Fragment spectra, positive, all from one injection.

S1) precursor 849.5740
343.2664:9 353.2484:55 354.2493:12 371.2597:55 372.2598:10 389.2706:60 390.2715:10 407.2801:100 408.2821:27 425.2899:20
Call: Ion formula probably C48H81O12+. Likely class: Steroids and steroid derivatives. Observed at 4.9 min.
Annotated peaks: 343.2664 C23H35O2+; 353.2484 C24H33O2+; 371.2597 C24H35O3+; 389.2706 C24H37O4+; 407.2801 C24H39O5+; 425.2899 C24H41O6+

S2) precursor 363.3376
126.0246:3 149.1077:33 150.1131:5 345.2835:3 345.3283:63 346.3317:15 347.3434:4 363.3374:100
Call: Ion C23H43N2O+, likely [M+H]+ of C23H42N2O; structure open. Observed at 8.2 min.
Annotated peaks: 149.1077 C9H13N2+; 345.3283 C23H41N2+; 363.3374 C23H43N2O+ (precursor)

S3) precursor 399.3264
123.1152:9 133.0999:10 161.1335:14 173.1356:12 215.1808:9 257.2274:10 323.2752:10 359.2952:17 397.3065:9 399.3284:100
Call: Composition C27H43O2+; not identified further. Likely class: Steroids and steroid derivatives. Observed at 8.1 min.
Annotated peaks: 123.1152 C9H15+; 133.0999 C10H13+; 161.1335 C12H17+; 215.1808 C16H23+; 257.2274 C19H29+; 323.2752 C24H35+; 359.2952 C24H39O2+; 399.3284 C27H43O2+ (precursor)

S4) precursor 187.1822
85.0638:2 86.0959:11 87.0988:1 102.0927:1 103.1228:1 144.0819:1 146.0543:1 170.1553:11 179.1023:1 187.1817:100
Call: Ion C10H23N2O+, likely [M+H]+ of C10H22N2O; structure open. Observed at 2.0 min.
Possible structures for C10H22N2O [M+H]+ (probability): C5:0 Cadaverine, CCCCC(=O)NCCCCCN (in silico) 0.06; N-(5-aminopentyl)-3-methylbutanamide, CC(C)CC(=O)NCCCCCN (in silico) 0.05; other 0.89
Annotated peaks: 85.0638 C5H9O+; 86.0959 C5H12N+; 102.0927 C5H12NO+; 103.1228 C5H15N2+; 170.1553 C10H20NO+; 187.1817 C10H23N2O+ (precursor)

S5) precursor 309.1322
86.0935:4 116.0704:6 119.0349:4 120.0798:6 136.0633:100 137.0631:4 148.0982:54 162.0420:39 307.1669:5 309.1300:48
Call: Ion C12H17N6O4+, likely [M+H]+ of C12H16N6O4; structure open. Observed at 2.5 min.
Annotated peaks: 116.0704 C5H10NO2+; 120.0798 C8H10N+; 148.0982 C6H14NO3+; 162.0420 C6H4N5O+; 309.1300 C12H17N6O4+ (precursor)

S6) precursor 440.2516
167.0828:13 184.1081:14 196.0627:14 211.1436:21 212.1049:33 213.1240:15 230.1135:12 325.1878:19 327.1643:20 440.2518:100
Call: Ion C20H34N5O6+, likely [M+H]+ of C20H33N5O6; structure open. Observed at 2.1 min.
Annotated peaks: 167.0828 C8H11N2O2+; 184.1081 C8H14N3O2+; 196.0627 C10H6N5+; 211.1436 C11H19N2O2+; 213.1240 C10H17N2O3+; 230.1135 C9H16N3O4+; 325.1878 C15H25N4O4+; 327.1643 C14H23N4O5+; 440.2518 C20H34N5O6+ (precursor)

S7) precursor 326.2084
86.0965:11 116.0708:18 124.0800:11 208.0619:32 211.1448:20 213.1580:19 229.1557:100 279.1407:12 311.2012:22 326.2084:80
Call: Ion C16H28N3O4+, likely [M+H]+ of C16H27N3O4; structure open. Likely class: Polypeptides. Observed at 2.6 min.
Possible structures for C16H27N3O4 [M+H]+ (probability): Pro-Pro-Ile, CCC(C)C(NC(=O)C1CCCN1C(=O)C1CCCN1)C(=O)O 0.16; Pro-Pro-Leu, CC(C)CC(NC(=O)C1CCCN1C(=O)C1CCCN1)C(=O)O 0.03; other 0.81
Annotated peaks: 86.0965 C5H12N+; 116.0708 C5H10NO2+; 211.1448 C11H19N2O2+; 213.1580 C11H21N2O2+; 229.1557 C11H21N2O3+; 326.2084 C16H28N3O4+ (precursor)

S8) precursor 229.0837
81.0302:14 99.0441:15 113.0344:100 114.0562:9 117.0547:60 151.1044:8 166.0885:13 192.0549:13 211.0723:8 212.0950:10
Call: Ion C9H13N2O5+, likely [M+H]+ of C9H12N2O5; structure open. Observed at 0.9 min.
Possible structures for C9H12N2O5 [M+H]+ (probability): deoxyuridine, O=c1ccn(C2CC(O)C(CO)O2)c(=O)[nH]1 0.35; CC1OC(n2ccc(=O)[nH]c2=O)C(O)C1O 0.03; other 0.62
Annotated peaks: 99.0441 C5H7O2+; 113.0344 C4H5N2O2+; 114.0562 C5H8NO2+; 117.0547 C5H9O3+; 211.0723 C9H11N2O4+

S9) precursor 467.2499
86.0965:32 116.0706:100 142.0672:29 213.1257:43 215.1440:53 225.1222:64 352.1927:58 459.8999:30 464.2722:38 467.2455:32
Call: Level 4: C23H35FN4O3S | [M+H]+. Observed at 3.0 min.
Annotated peaks: 86.0965 C5H12N+; 116.0706 C5H10NO2+; 225.1222 C11H17N2O3+; 352.1927 C19H30NO3S+; 467.2455 C23H36FN4O3S+ (precursor)

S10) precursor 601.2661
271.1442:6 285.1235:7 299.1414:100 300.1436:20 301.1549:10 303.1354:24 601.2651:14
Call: Composition C33H37N4O7+; not identified further. Likely class: Tetrapyrroles and derivatives. Observed at 5.6 min.
Annotated peaks: 271.1442 C16H19N2O2+; 285.1235 C16H17N2O3+; 301.1549 C17H21N2O3+; 601.2651 C33H37N4O7+ (precursor)

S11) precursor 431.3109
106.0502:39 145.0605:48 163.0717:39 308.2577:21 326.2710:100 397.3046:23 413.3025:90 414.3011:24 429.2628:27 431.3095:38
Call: Ion C22H43N2O6+, likely [M+H]+ of C22H42N2O6; structure open. Likely class: Carboxylic acids and derivatives. Observed at 7.7 min.
Possible structures for C22H42N2O6 [M+H]+ (probability): N-3-hydroxy-13-methyl-hexadecanoyl glycyl-serine, CC(C)CCCCCCCCCCCC(O)CC(=O)NCC(=O)NC(CO)C(=O)O 0.46; CCCCCCCCCCCCCCC(O)CC(=O)NCC(=O)NC(CO)C(=O)O (in silico) 0.04; other 0.50
Annotated peaks: 106.0502 C3H8NO3+; 145.0605 C5H9N2O3+; 163.0717 C5H11N2O4+; 308.2577 C19H34NO2+; 326.2710 C19H36NO3+; 413.3025 C22H41N2O5+; 431.3095 C22H43N2O6+ (precursor)

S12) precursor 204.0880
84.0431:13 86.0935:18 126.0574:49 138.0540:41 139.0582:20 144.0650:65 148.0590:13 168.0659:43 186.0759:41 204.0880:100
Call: Composition C8H14NO5+; not identified further. May be an in-source fragment. Observed at 1.0 min.
Annotated peaks: 84.0431 C4H6NO+; 138.0540 C7H8NO2+; 144.0650 C6H10NO3+; 148.0590 C5H10NO4+; 168.0659 C8H10NO3+; 186.0759 C8H12NO4+; 204.0880 C8H14NO5+ (precursor)

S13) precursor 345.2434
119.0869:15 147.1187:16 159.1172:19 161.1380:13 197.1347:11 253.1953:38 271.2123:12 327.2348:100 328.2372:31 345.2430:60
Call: Composition C22H33O3+; not identified further. Likely class: Steroids and steroid derivatives. Observed at 4.4 min.
Annotated peaks: 119.0869 C9H11+; 159.1172 C12H15+; 253.1953 C19H25+; 327.2348 C22H31O2+; 345.2430 C22H33O3+ (precursor)

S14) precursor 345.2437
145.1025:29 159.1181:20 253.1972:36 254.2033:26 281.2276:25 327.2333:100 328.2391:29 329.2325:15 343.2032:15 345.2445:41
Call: Ion formula probably C22H33O3+. Observed at 5.1 min.
Annotated peaks: 145.1025 C11H13+; 159.1181 C12H15+; 253.1972 C19H25+; 281.2276 C21H29+; 327.2333 C22H31O2+; 345.2445 C22H33O3+ (precursor)

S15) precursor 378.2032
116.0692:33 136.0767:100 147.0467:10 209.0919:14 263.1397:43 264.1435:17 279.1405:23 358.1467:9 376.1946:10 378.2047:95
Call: Ion C19H28N3O5+, likely [M+H]+ of C19H27N3O5; structure open. Likely class: Carboxylic acids and derivatives. Observed at 2.1 min.
Possible structures for C19H27N3O5 [M+H]+ (probability): Val-Tyr-Pro, CC(C)C(N)C(=O)NC(Cc1ccc(O)cc1)C(=O)N1CCCC1C(=O)O 0.13; Tyr-Val-Pro, CC(C)C(NC(=O)C(N)Cc1ccc(O)cc1)C(=O)N1CCCC1C(=O)O 0.04; other 0.83
Annotated peaks: 116.0692 C5H10NO2+; 136.0767 C8H10NO+; 209.0919 C10H13N2O3+; 263.1397 C14H19N2O3+; 378.2047 C19H28N3O5+ (precursor)

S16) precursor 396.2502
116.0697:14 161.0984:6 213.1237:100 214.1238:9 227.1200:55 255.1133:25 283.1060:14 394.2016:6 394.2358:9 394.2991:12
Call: Ion C20H34N3O5+, likely [M+H]+ of C20H33N3O5; structure open. Likely class: Polypeptides. Observed at 3.6 min.
Possible structures for C20H33N3O5 [M+H]+ (probability): CCCC(=O)NC(C(=O)N1CCCC1C(=O)N1CCCC1C(=O)O)C(C)CC (in silico) 0.16; other 0.84
Annotated peaks: 116.0697 C5H10NO2+; 213.1237 C10H17N2O3+; 214.1238 C14H16NO+

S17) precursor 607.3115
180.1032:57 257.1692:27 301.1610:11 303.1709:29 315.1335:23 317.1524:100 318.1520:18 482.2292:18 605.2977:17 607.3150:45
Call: Ion C33H43N4O7+, likely [M+H]+ of C33H42N4O7; structure open. Likely class: Tetrapyrroles and derivatives. Observed at 4.5 min.
Possible structures for C33H42N4O7 [M+H]+ (probability): C=CC1=C(C)C(Cc2[nH]c(Cc3[nH]c(C=C4NC(=O)C(C)C4CC)c(C)c3CCC(=O)O)c(CC(O)C(=O)O)c2C)NC1=O 0.08; C=CC1=C(C)C(Cc2[nH]c(Cc3[nH]c(C=C4NC(=O)C(C)C4CCO)c(C)c3CCC(=O)O)c(CCC(=O)O)c2C)NC1=O 0.04; C=CC1=C(C)C(Cc2[nH]c(Cc3[nH]c(C=C4NC(=O)C(C)C4C(C)O)c(C)c3CCC(=O)O)c(CCC(=O)O)c2C)NC1=O 0.04; CC=C1C(=O)NC(Cc2[nH]c(Cc3[nH]c(C=C4NC(=O)C(C)C4CC)c(C)c3CCC(=O)O)c(CCC(=O)O)c2C)C1=CO 0.03; other 0.81
Annotated peaks: 180.1032 C10H14NO2+; 301.1610 C22H21O+; 315.1335 C17H19N2O4+; 607.3150 C33H43N4O7+ (precursor)

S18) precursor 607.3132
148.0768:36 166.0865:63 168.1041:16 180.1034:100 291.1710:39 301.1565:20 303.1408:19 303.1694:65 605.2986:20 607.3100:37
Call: Ion C33H43N4O7+, likely [M+H]+ of C33H42N4O7; structure open. Likely class: Tetrapyrroles and derivatives. Observed at 5.1 min.
Annotated peaks: 148.0768 C9H10NO+; 166.0865 C9H12NO2+; 180.1034 C10H14NO2+; 607.3100 C33H43N4O7+ (precursor)

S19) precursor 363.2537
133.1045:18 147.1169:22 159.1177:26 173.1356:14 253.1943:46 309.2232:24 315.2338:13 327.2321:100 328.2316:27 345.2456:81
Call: Composition C22H35O4+; not identified further. Likely class: Steroids and steroid derivatives. Observed at 4.4 min.
Annotated peaks: 147.1169 C11H15+; 159.1177 C12H15+; 253.1943 C19H25+; 309.2232 C22H29O+; 315.2338 C21H31O2+; 327.2321 C22H31O2+; 345.2456 C22H33O3+

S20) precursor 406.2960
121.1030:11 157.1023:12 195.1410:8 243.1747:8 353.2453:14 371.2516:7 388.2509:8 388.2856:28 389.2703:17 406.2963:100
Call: Composition C24H40NO4+; not identified further. Observed at 4.2 min.
Possible structures (probability): 3,12-Diketocholanic acid, CC(CCC(=O)O)C1CCC2C3CCC4CC(=O)CCC4(C)C3CC(=O)C12C as [M+NH4]+ 0.25; C=C1C(=O)OCC1C1CCC2(O)C3CCC4CC(O)CCC4(C)C3CCC12C as [M+NH4]+ 0.06; 7alpha-hydroxy-3-oxochol-4-en-24-oate, CC(CCC(=O)O)C1CCC2C3C(O)CC4=CC(=O)CCC4(C)C3CCC12C as [M+NH4]+ 0.05; CC(CCC(=O)O)C1CCC2C3C(O)CC4CC(N)CCC4(C)C3CC(=O)C12C as [M+H]+ 0.05; other 0.59
Annotated peaks: 157.1023 C12H13+; 243.1747 C17H23O+; 353.2453 C24H33O2+; 388.2856 C24H38NO3+; 389.2703 C24H37O4+; 406.2963 C24H40NO4+ (precursor)

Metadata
Organism: Mus musculus
Instrument: maXis
Health: NASH, obese, no b or t cells
Method: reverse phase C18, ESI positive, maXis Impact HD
Extract: ethanol-water (9:1)
Treatment: high-fat diet
Material: feces
Genotype: Rag1 knockout
Strain: C57Bl/6
Antibiotics: none
Time: 11 months
Title: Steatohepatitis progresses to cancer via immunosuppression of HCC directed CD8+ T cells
